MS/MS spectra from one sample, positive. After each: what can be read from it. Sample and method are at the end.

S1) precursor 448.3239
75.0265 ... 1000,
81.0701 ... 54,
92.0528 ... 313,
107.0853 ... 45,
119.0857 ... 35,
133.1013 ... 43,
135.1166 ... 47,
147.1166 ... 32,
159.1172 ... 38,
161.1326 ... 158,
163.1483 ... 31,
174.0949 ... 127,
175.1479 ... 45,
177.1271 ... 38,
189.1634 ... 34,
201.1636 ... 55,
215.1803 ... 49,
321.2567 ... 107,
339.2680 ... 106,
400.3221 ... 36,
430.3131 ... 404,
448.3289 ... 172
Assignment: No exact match. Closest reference: Met-CDCA, CSCCC(NC(=O)CCC(C)C1CCC2C3C(O)CC4CC(O)CCC4(C)C3CCC12C)C(=O)O ([M+H-H2O]+ 506.3299), shifted by -58.0055 (-C2H2O2). 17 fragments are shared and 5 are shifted. Ion formula C27H46NO2S+. The formula is firmer than the structure. Observed at 318 s.
Annotated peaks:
- 448.3289 = C27H46NO2S+ precursor
- 430.3131 = C27H44NOS+
- 400.3221 = C26H42NO2+
- 339.2680 = C24H35O+
- 321.2567 = C24H33+
- 201.1636 = C15H21+
- 189.1634 = C14H21+
- 177.1271 = C12H17O+
- 175.1479 = C13H19+
- 174.0949 = C8H16NOS+
- 161.1326 = C12H17+
- 159.1172 = C12H15+
- 147.1166 = C11H15+
- 135.1166 = C10H15+
- 133.1013 = C10H13+
- 119.0857 = C9H11+
- 107.0853 = C8H11+
- 92.0528 = C3H10NS+
- 81.0701 = C6H9+
- 75.0265 = C3H7S+

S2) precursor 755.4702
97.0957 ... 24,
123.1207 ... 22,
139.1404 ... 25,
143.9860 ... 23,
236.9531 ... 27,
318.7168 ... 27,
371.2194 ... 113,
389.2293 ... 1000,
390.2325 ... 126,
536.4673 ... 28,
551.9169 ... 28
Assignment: The ion is C42H68NaO10+. Likely class: Fatty Acyls. Observed at 199 s.
Annotated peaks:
- 389.2293 = C21H34NaO5+
- 371.2194 = C21H32NaO4+

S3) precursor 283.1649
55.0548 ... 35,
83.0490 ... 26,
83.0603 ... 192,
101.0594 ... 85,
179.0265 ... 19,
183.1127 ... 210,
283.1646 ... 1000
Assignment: Tentative composition C14H23N2O4+. Observed at 59 s.
Annotated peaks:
- 283.1646 = C14H23N2O4+ precursor
- 183.1127 = C9H15N2O2+
- 101.0594 = C5H9O2+
- 83.0603 = C4H7N2+
- 83.0490 = C5H7O+
- 55.0548 = C4H7+
Ranked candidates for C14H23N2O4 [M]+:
- Cc1n(CCCCC(=O)O)cc[n+]1CCCCC(=O)O (in silico) 16%
- other 84%

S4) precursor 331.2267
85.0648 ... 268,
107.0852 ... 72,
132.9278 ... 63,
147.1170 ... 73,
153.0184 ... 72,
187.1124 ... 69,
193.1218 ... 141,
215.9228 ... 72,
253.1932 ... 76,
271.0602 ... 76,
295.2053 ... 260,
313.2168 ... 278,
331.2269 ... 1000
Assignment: The ion is C21H31O3+. Likely class: Steroids and steroid derivatives. Observed at 213 s.
Annotated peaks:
- 331.2269 = C21H31O3+ precursor
- 313.2168 = C21H29O2+
- 295.2053 = C21H27O+
- 193.1218 = C12H17O2+
- 187.1124 = C13H15O+
- 147.1170 = C11H15+
- 107.0852 = C8H11+
- 85.0648 = C5H9O+

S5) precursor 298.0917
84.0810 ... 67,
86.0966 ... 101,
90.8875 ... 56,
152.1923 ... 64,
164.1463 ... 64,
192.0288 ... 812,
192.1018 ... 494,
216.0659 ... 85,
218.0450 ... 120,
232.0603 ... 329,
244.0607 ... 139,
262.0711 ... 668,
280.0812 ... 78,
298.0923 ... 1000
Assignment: Ion C13H16NO7+, likely [M+H]+ of C13H15NO7; structure open. Observed at 36 s.
Annotated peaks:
- 298.0923 = C13H16NO7+ precursor
- 280.0812 = C13H14NO6+
- 262.0711 = C13H12NO5+
- 244.0607 = C13H10NO4+
- 232.0603 = C12H10NO4+
- 218.0450 = C11H8NO4+
- 216.0659 = C12H10NO3+
- 192.1018 = C11H14NO2+
- 192.0288 = C9H6NO4+
- 86.0966 = C5H12N+
- 84.0810 = C5H10N+

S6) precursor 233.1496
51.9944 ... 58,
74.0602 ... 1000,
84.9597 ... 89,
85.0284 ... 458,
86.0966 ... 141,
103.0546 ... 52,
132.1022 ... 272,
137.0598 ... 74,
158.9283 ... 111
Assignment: Ion C10H21N2O4+, likely [M+H]+ of C10H20N2O4; structure open. Likely class: Carboxylic acids and derivatives. Observed at 35 s.
Annotated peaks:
- 137.0598 = C8H9O2+
- 132.1022 = C6H14NO2+
- 103.0546 = C8H7+
- 86.0966 = C5H12N+
- 85.0284 = C4H5O2+
- 74.0602 = C3H8NO+

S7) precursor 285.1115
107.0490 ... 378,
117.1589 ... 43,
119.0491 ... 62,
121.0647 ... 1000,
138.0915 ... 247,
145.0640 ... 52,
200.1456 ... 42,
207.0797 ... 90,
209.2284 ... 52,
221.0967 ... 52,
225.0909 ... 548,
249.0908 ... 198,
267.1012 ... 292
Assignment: The ion is C17H17O4+. Observed at 196 s.
Annotated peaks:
- 267.1012 = C17H15O3+
- 249.0908 = C17H13O2+
- 225.0909 = C15H13O2+
- 221.0967 = C16H13O+
- 207.0797 = C15H11O+
- 145.0640 = C10H9O+
- 121.0647 = C8H9O+
- 119.0491 = C8H7O+
- 107.0490 = C7H7O+

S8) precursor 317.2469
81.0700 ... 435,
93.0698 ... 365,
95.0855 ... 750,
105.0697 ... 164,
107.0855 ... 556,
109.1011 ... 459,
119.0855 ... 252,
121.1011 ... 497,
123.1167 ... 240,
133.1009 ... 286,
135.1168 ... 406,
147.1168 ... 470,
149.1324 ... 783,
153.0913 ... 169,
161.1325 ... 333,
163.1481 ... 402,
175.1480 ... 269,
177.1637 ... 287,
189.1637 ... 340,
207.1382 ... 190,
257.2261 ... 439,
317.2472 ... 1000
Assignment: Level 3: related to the [M+H-2H2O]+ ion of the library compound, CC(CC(=O)O)C1CCC2C3CC(O)C4CC(O)CCC4(C)C3CCC12C, with -C2H2 (-26.0157 Da). 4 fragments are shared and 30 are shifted. Ion formula C21H33O2+. The formula is firmer than the structure. Observed at 291 s.
Annotated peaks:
- 317.2472 = C21H33O2+ precursor
- 257.2261 = C19H29+
- 207.1382 = C13H19O2+
- 189.1637 = C14H21+
- 175.1480 = C13H19+
- 163.1481 = C12H19+
- 161.1325 = C12H17+
- 153.0913 = C9H13O2+
- 149.1324 = C11H17+
- 147.1168 = C11H15+
- 135.1168 = C10H15+
- 133.1009 = C10H13+
- 123.1167 = C9H15+
- 121.1011 = C9H13+
- 119.0855 = C9H11+
- 109.1011 = C8H13+
- 107.0855 = C8H11+
- 105.0697 = C8H9+
- 95.0855 = C7H11+
- 93.0698 = C7H9+
- 81.0700 = C6H9+

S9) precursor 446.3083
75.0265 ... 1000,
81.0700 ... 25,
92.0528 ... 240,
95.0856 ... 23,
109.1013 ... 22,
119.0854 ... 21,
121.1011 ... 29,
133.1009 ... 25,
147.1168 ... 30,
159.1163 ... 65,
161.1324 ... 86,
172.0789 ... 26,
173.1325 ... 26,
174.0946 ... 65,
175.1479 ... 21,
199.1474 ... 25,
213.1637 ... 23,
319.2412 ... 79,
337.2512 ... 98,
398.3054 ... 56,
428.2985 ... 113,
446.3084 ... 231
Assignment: Tentative composition C27H44NO2S+. Observed at 285 s.
Annotated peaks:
- 446.3084 = C27H44NO2S+ precursor
- 428.2985 = C27H42NOS+
- 398.3054 = C26H40NO2+
- 337.2512 = C24H33O+
- 319.2412 = C24H31+
- 174.0946 = C8H16NOS+
- 161.1324 = C12H17+
- 159.1163 = C12H15+
- 92.0528 = C3H10NS+
- 75.0265 = C3H7S+
Ranked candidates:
- CSCCNC(=O)CCC(C)C1CCC2C3C(O)C(O)C4CC(O)CCC4(C)C3CCC12C as [M+H-2H2O]+ 17%
- CSCCNC(=O)CCC(C)C1CCC2C3C(O)CC4CC(=O)CCC4(C)C3CCC12C as [M+H-H2O]+ (in silico) 6%
- other 77%

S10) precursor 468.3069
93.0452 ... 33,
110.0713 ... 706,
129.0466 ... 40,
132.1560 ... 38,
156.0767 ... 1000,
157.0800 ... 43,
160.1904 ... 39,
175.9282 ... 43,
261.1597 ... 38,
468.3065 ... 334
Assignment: Ion C24H42N3O6+, likely [M+H]+ of C24H41N3O6; structure open. Likely class: Carboxylic acids and derivatives. Observed at 214 s.
Annotated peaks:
- 468.3065 = C24H42N3O6+ precursor
- 156.0767 = C6H10N3O2+
- 110.0713 = C5H8N3+

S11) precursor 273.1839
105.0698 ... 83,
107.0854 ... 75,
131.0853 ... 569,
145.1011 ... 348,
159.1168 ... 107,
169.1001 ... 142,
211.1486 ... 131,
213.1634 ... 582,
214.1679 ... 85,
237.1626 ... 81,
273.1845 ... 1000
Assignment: The ion is C18H25O2+. Observed at 219 s.
Annotated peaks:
- 273.1845 = C18H25O2+ precursor
- 237.1626 = C18H21+
- 213.1634 = C16H21+
- 211.1486 = C16H19+
- 169.1001 = C13H13+
- 159.1168 = C12H15+
- 145.1011 = C11H13+
- 131.0853 = C10H11+
- 107.0854 = C8H11+
- 105.0698 = C8H9+
Ranked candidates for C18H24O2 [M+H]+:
- CC1(CC(=O)O)CCCC2(C)c3ccccc3CCC12 (in silico) 9%
- COC(=O)C1(C)CCCC2(C)c3ccccc3CCC12 4%
- Cc1ccc2c(c1)C1(C)CCCC(C)(C(=O)O)C1CC2 3%
- other 84%

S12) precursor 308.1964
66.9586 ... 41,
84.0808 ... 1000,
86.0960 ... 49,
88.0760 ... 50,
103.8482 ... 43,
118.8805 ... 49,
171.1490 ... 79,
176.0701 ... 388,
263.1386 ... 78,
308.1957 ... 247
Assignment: The ion is C16H26N3O3+. Observed at 125 s.
Annotated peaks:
- 308.1957 = C16H26N3O3+ precursor
- 263.1386 = C14H19N2O3+
- 176.0701 = C10H10NO2+
- 171.1490 = C9H19N2O+
- 88.0760 = C4H10NO+
- 86.0960 = C5H12N+
- 84.0808 = C5H10N+

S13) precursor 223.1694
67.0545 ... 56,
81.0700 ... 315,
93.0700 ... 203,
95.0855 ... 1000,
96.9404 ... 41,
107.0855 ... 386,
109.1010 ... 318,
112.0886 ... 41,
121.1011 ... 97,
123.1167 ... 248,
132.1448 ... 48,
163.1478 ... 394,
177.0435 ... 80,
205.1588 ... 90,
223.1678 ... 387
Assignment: The ion is C14H23O2+. Observed at 154 s.
Annotated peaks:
- 223.1678 = C14H23O2+ precursor
- 205.1588 = C14H21O+
- 163.1478 = C12H19+
- 123.1167 = C9H15+
- 121.1011 = C9H13+
- 109.1010 = C8H13+
- 107.0855 = C8H11+
- 95.0855 = C7H11+
- 93.0700 = C7H9+
- 81.0700 = C6H9+
- 67.0545 = C5H7+

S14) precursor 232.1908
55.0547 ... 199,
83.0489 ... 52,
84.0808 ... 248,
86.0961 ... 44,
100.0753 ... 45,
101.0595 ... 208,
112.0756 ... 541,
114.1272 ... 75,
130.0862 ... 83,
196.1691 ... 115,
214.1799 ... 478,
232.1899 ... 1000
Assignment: Ion C12H26NO3+, likely [M+H]+ of C12H25NO3; structure open. Observed at 161 s.
Annotated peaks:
- 232.1899 = C12H26NO3+ precursor
- 214.1799 = C12H24NO2+
- 196.1691 = C12H22NO+
- 130.0862 = C6H12NO2+
- 114.1272 = C7H16N+
- 112.0756 = C6H10NO+
- 101.0595 = C5H9O2+
- 100.0753 = C5H10NO+
- 86.0961 = C5H12N+
- 84.0808 = C5H10N+
- 83.0489 = C5H7O+
- 55.0547 = C4H7+

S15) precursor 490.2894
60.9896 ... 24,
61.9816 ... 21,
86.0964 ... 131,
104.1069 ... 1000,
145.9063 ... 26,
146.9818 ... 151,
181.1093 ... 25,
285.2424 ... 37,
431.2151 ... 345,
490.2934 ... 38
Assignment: LPC 14:0, C22H46NO7P, [M+Na]+ (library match). Compound class: lysophosphatidylcholine. Observed at 338 s.
Annotated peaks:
- 490.2934 = C22H46NNaO7P+ precursor
- 431.2151 = C19H37NaO7P+
- 285.2424 = C17H33O3+
- 146.9818 = C2H5NaO4P+
- 104.1069 = C5H14NO+
- 86.0964 = C5H12N+

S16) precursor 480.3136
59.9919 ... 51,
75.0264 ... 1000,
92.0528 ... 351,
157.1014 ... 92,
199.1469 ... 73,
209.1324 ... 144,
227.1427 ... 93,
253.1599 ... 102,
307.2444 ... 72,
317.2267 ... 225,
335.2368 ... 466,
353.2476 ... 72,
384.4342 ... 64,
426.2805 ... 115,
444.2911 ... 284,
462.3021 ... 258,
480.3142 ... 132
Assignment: The ion is C27H46NO4S+. Likely class: Steroids and steroid derivatives. Observed at 288 s.
Annotated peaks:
- 480.3142 = C27H46NO4S+ precursor
- 462.3021 = C27H44NO3S+
- 444.2911 = C27H42NO2S+
- 426.2805 = C27H40NOS+
- 353.2476 = C24H33O2+
- 335.2368 = C24H31O+
- 317.2267 = C24H29+
- 307.2444 = C20H35S+
- 227.1427 = C16H19O+
- 209.1324 = C16H17+
- 157.1014 = C12H13+
- 92.0528 = C3H10NS+
- 75.0264 = C3H7S+

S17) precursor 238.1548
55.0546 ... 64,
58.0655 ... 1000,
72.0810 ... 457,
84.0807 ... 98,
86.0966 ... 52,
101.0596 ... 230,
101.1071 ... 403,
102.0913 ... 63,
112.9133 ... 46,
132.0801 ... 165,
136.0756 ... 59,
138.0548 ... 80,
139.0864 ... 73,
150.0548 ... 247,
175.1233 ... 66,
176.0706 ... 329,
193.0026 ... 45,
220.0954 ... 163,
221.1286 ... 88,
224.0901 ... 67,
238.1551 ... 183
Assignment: The ion is C12H20N3O2+. Observed at 25 s.
Annotated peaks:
- 238.1551 = C12H20N3O2+ precursor
- 221.1286 = C12H17N2O2+
- 175.1233 = C11H15N2+
- 150.0548 = C8H8NO2+
- 139.0864 = C7H11N2O+
- 138.0548 = C7H8NO2+
- 136.0756 = C8H10NO+
- 132.0801 = C9H10N+
- 102.0913 = C5H12NO+
- 101.1071 = C5H13N2+
- 101.0596 = C5H9O2+
- 86.0966 = C5H12N+
- 84.0807 = C5H10N+
- 72.0810 = C4H10N+
- 58.0655 = C3H8N+
- 55.0546 = C4H7+

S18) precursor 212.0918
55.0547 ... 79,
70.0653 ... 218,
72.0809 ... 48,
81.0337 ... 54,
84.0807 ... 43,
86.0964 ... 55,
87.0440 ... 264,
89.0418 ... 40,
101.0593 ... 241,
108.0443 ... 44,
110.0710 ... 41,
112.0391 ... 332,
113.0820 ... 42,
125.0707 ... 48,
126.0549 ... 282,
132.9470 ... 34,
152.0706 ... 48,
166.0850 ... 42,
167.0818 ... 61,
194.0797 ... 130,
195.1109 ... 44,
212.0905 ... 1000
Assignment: The ion is C10H14NO4+. Observed at 28 s.
Annotated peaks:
- 212.0905 = C10H14NO4+ precursor
- 152.0706 = C8H10NO2+
- 126.0549 = C6H8NO2+
- 112.0391 = C5H6NO2+
- 108.0443 = C6H6NO+
- 101.0593 = C5H9O2+
- 87.0440 = C4H7O2+
- 84.0807 = C5H10N+
- 81.0337 = C5H5O+
- 72.0809 = C4H10N+
- 70.0653 = C4H8N+
- 55.0547 = C4H7+

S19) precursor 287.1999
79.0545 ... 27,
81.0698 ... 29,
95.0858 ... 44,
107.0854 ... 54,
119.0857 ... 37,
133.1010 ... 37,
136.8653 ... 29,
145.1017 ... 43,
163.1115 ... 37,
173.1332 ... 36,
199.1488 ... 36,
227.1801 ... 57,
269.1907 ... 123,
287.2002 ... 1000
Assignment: The ion is C19H27O2+. Observed at 254 s.
Annotated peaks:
- 287.2002 = C19H27O2+ precursor
- 269.1907 = C19H25O+
- 227.1801 = C17H23+
- 199.1488 = C15H19+
- 173.1332 = C13H17+
- 163.1115 = C11H15O+
- 145.1017 = C11H13+
- 133.1010 = C10H13+
- 119.0857 = C9H11+
- 107.0854 = C8H11+
- 95.0858 = C7H11+
- 81.0698 = C6H9+
- 79.0545 = C6H7+
Ranked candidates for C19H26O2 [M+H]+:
- CC12CCC3C(CC(=O)C4CC=CCC43C)C1CCC2=O 13%
- CC12CCC3C(C(=O)CC4=CCCCC43C)C1CCC2=O 13%
- CC12CC(=O)C3C(CCC4=CCCCC43C)C1CCC2=O 8%
- androst-5-ene-3,17-dione, CC12CCC3C(CC=C4CC(=O)CCC43C)C1CCC2=O 7%
- CC12CCC3C(CC(=O)C45CC4CCC35C)C1CC(=O)C2 4%
- other 55%

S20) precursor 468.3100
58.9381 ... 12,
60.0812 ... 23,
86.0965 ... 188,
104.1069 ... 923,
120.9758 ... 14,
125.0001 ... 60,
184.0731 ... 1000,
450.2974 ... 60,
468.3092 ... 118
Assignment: LPC 14:0, C22H47NO7P, [M]+ (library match). Branching and the place of the chain on the backbone are not determined. Belongs to lysophosphatidylcholine. Observed at 338 s.
Annotated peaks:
- 468.3092 = C22H47NO7P+ precursor
- 450.2974 = C22H45NO6P+
- 184.0731 = C5H15NO4P+
- 125.0001 = C2H6O4P+
- 104.1069 = C5H14NO+
- 86.0965 = C5H12N+
- 60.0812 = C3H10N+

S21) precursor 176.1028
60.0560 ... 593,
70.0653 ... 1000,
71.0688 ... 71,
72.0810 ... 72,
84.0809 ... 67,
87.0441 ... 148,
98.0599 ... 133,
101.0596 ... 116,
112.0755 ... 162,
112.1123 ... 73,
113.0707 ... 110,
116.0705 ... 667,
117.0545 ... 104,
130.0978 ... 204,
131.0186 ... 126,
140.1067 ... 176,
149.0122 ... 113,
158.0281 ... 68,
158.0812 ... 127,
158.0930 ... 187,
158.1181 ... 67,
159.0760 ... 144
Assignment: Ion C6H14N3O3+, likely [M+H]+ of C6H13N3O3; structure open. Observed at 19 s.
Annotated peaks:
- 159.0760 = C6H11N2O3+
- 158.0930 = C6H12N3O2+
- 130.0978 = C5H12N3O+
- 117.0545 = C5H9O3+
- 116.0705 = C5H10NO2+
- 113.0707 = C5H9N2O+
- 101.0596 = C5H9O2+
- 98.0599 = C5H8NO+
- 87.0441 = C4H7O2+
- 84.0809 = C5H10N+
- 72.0810 = C4H10N+
- 70.0653 = C4H8N+
Ranked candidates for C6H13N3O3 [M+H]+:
- Citrulline, NC(=O)NCCCC(N)C(=O)O 30%
- 5-Guanidino-2-hydroxypentanoic acid, N=C(N)NCCCC(O)C(=O)O 11%
- other 59%

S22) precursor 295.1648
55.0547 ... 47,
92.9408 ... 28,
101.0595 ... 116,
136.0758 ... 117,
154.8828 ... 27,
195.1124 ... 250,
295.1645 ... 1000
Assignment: The ion is C15H23N2O4+. Observed at 116 s.
Annotated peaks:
- 295.1645 = C15H23N2O4+ precursor
- 195.1124 = C10H15N2O2+
- 136.0758 = C8H10NO+
- 101.0595 = C5H9O2+
- 55.0547 = C4H7+

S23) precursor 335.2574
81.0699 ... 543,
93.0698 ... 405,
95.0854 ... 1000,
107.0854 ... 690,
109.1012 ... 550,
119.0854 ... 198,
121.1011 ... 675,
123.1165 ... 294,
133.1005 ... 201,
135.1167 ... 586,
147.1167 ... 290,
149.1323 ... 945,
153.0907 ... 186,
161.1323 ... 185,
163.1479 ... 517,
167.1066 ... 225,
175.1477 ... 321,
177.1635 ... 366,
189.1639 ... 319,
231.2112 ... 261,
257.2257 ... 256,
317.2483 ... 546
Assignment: The ion is C21H35O3+. Observed at 293 s.
Annotated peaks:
- 317.2483 = C21H33O2+
- 257.2257 = C19H29+
- 231.2112 = C17H27+
- 189.1639 = C14H21+
- 177.1635 = C13H21+
- 175.1477 = C13H19+
- 167.1066 = C10H15O2+
- 163.1479 = C12H19+
- 161.1323 = C12H17+
- 153.0907 = C9H13O2+
- 149.1323 = C11H17+
- 147.1167 = C11H15+
- 135.1167 = C10H15+
- 133.1005 = C10H13+
- 123.1165 = C9H15+
- 121.1011 = C9H13+
- 119.0854 = C9H11+
- 109.1012 = C8H13+
- 107.0854 = C8H11+
- 95.0854 = C7H11+
- 93.0698 = C7H9+
- 81.0699 = C6H9+

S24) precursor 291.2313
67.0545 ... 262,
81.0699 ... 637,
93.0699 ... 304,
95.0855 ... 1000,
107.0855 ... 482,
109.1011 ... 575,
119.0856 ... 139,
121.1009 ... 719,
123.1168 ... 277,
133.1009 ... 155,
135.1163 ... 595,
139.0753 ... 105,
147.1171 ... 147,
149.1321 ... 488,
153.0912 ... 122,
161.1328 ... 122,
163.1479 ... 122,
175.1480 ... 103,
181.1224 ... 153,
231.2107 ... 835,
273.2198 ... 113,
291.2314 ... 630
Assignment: The ion is C19H31O2+. Observed at 293 s.
Annotated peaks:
- 291.2314 = C19H31O2+ precursor
- 231.2107 = C17H27+
- 181.1224 = C11H17O2+
- 175.1480 = C13H19+
- 163.1479 = C12H19+
- 161.1328 = C12H17+
- 153.0912 = C9H13O2+
- 149.1321 = C11H17+
- 147.1171 = C11H15+
- 139.0753 = C8H11O2+
- 135.1163 = C10H15+
- 133.1009 = C10H13+
- 123.1168 = C9H15+
- 121.1009 = C9H13+
- 119.0856 = C9H11+
- 109.1011 = C8H13+
- 107.0855 = C8H11+
- 95.0855 = C7H11+
- 93.0699 = C7H9+
- 81.0699 = C6H9+
- 67.0545 = C5H7+
Ranked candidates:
- CC12CCC3C(CCC4CCCCC43C)C1CC(=O)OC2 as [M+H]+ 24%
- CC1(O)CCC2C(CCC3CCCCC32C)C1CCC(=O)O as [M+H-H2O]+ 3%
- other 73%

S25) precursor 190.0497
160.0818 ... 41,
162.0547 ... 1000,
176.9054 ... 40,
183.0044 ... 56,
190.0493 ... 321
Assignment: Ion C10H8NO3+, likely [M+H]+ of C10H7NO3; structure open. Observed at 94 s.
Annotated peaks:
- 190.0493 = C10H8NO3+ precursor
- 162.0547 = C9H8NO2+
Ranked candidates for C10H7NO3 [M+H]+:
- Kynurenic acid, O=C(O)c1cc(=O)c2ccccc2[nH]1 38%
- (8-hydroxyquinolin-2-yl) formate, O=COc1ccc2cccc(O)c2n1 6%
- 8-hydroxy-2-quinolinecarboxylic acid, O=C(O)c1ccc2cccc(O)c2n1 4%
- other 52%

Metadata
Organism: Rattus norvegicus
MS platform: Q Exactive
This injection: method: C18 reverse phase, positive mode, Q Exactive; extract: 50% MeOH; material: cecum; setting: site MI
Data set: CMI - SEED - Cecum Metabolomics
